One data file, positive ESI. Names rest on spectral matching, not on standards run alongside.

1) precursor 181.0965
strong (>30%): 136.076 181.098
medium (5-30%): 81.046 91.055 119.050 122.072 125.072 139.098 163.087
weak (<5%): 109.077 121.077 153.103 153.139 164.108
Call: The ion is C9H13N2O2+. (p = 0.92). It comes off at 34 s.
Fragment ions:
m/z 81.046 C4H5N2+
m/z 91.055 C7H7+ (C2H6N2O2 lost)
m/z 119.050 C8H7O+ (CH6N2O lost)
m/z 125.072 C6H9N2O+ (C3H4O lost)
m/z 136.076 C8H10NO+ (CH3NO lost)
m/z 153.103 C8H13N2O+ (CO lost)
m/z 163.087 C9H11N2O+ (H2O lost)
m/z 181.098 C9H13N2O2+ precursor

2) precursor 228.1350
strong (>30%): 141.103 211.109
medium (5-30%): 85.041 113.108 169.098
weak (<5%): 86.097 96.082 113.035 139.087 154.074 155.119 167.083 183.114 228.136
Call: Ion C10H18N3O3+, likely [M+H]+ of C10H17N3O3; structure open. Likely class: Carboxylic acids and derivatives. (p = 0.90). It comes off at 26 s.
Fragment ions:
m/z 85.041 C3H5N2O+
m/z 113.035 C4H5N2O2+
m/z 113.108 C6H13N2+
m/z 141.103 C7H13N2O+ (C3H5NO2 lost)
m/z 169.098 C8H13N2O2+ (C2H5NO lost)
m/z 211.109 C10H15N2O3+ (NH3 lost)
m/z 228.136 C10H18N3O3+ precursor
Chance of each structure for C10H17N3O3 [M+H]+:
Cordycedipeptide A, CCC(C)C1NC(=O)C(CC(N)=O)NC1=O: 22%
CC(C)CC1NC(=O)C(CC(N)=O)NC1=O: 20%
something else: 58%

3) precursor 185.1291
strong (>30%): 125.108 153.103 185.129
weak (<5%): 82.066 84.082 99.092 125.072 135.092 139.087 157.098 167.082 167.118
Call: The ion is C9H17N2O2+. (p = 1.00). It comes off at 35 s.
Fragment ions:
m/z 82.066 C5H8N+
m/z 125.108 C7H13N2+ (C2H4O2 lost)
m/z 153.103 C8H13N2O+ (CH4O lost)
m/z 185.129 C9H17N2O2+ precursor

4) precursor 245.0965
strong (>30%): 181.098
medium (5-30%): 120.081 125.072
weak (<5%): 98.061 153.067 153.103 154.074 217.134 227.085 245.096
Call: Ion C10H17N2O3S+, likely [M+H]+ of C10H16N2O3S; structure open. Likely class: Carboxylic acids and derivatives. (p = 0.97). It comes off at 24 s.
Fragment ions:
m/z 120.081 C8H10N+
m/z 125.072 C6H9N2O+
m/z 181.098 C9H13N2O2+ (CH4OS lost)
m/z 245.096 C10H17N2O3S+ precursor
Chance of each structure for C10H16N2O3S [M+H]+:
Cyclo(L-Pro-OMet), C[S+]([O-])CCC1NC(=O)C2CCCN2C1=O: 36%
something else: 64%

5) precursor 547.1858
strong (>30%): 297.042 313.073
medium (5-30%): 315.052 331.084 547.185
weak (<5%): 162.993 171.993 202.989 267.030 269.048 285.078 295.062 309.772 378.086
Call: Unknown. It comes off at 33 s.

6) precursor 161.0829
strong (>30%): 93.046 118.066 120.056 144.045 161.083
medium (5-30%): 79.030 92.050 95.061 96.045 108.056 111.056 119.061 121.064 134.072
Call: The ion is C8H9N4+. (p = 1.00). It comes off at 27 s.
Fragment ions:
m/z 79.030 C4H3N2+ (C4H6N2 lost)
m/z 92.050 C6H6N+ (C2H3N3 lost)
m/z 93.046 C5H5N2+ (C3H4N2 lost)
m/z 95.061 C5H7N2+ (C3H2N2 lost)
m/z 108.056 C5H6N3+ (C3H3N lost)
m/z 119.061 C7H7N2+ (CH2N2 lost)
m/z 120.056 C6H6N3+ (C2H3N lost)
m/z 121.064 C6H7N3+•
m/z 134.072 C7H8N3+ (HCN lost)
m/z 161.083 C8H9N4+ precursor

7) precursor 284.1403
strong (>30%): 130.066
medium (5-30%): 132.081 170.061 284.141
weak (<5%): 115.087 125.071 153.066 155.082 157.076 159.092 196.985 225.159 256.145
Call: C16H17N3O2, seen as [M+H]+. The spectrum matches cyclo(L-Trp-L-Pro), O=C1NC(Cc2c[nH]c3ccccc23)C(=O)N2CCCC12 (MSI level 2). It comes off at 26 s.
Fragment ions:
m/z 115.087 C5H11N2O+
m/z 125.071 C6H9N2O+
m/z 130.066 C9H8N+ indolylmethyl (quinolinium)
m/z 132.081 C9H10N+ (piece *Cc1c[nH]c2ccccc12)
m/z 153.066 C7H9N2O2+ (piece *C1NC(=O)C2CCCN2C1=O)
m/z 155.082 C7H11N2O2+ (piece *C1NC(=O)C2CCCN2C1=O)
m/z 159.092 C10H11N2+ tryptophan immonium
m/z 170.061 C11H8NO+
m/z 284.141 C16H18N3O2+ precursor

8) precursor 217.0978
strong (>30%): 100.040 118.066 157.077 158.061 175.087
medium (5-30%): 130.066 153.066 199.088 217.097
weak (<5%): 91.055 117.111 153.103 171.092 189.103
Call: The ion is C12H13N2O2+. Likely class: Indoles and derivatives. (p = 1.00). It comes off at 33 s.
Fragment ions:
m/z 100.040 C4H6NO2+
m/z 118.066 C8H8N+ (C4H5NO2 lost)
m/z 130.066 C9H8N+ (C3H5NO2 lost)
m/z 153.066 C7H9N2O2+ (C5H4 lost)
m/z 157.077 C10H9N2+ (C2H4O2 lost)
m/z 158.061 C10H8NO+ (C2H5NO lost)
m/z 171.092 C11H11N2+ (CH2O2 lost)
m/z 175.087 C10H11N2O+ (C2H2O lost)
m/z 199.088 C12H11N2O+ (H2O lost)
m/z 217.097 C12H13N2O2+ precursor

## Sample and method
The study covers: Epicoccum, Bacillus
MS platform: Q Exactive
Study design: Crude extracts of fungal and bacterial strains isolated from citrus trees under high citrus greening (HLB) pressure were profiled by LC-MS. All strains inhibited Liberibacter crescens in vitro. The design has no replicated comparison groups.
Preparation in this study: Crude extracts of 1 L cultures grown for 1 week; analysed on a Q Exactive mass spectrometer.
Time: 1 week
Material: crude extract of culture
Title: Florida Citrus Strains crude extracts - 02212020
Tags: citrus
Repository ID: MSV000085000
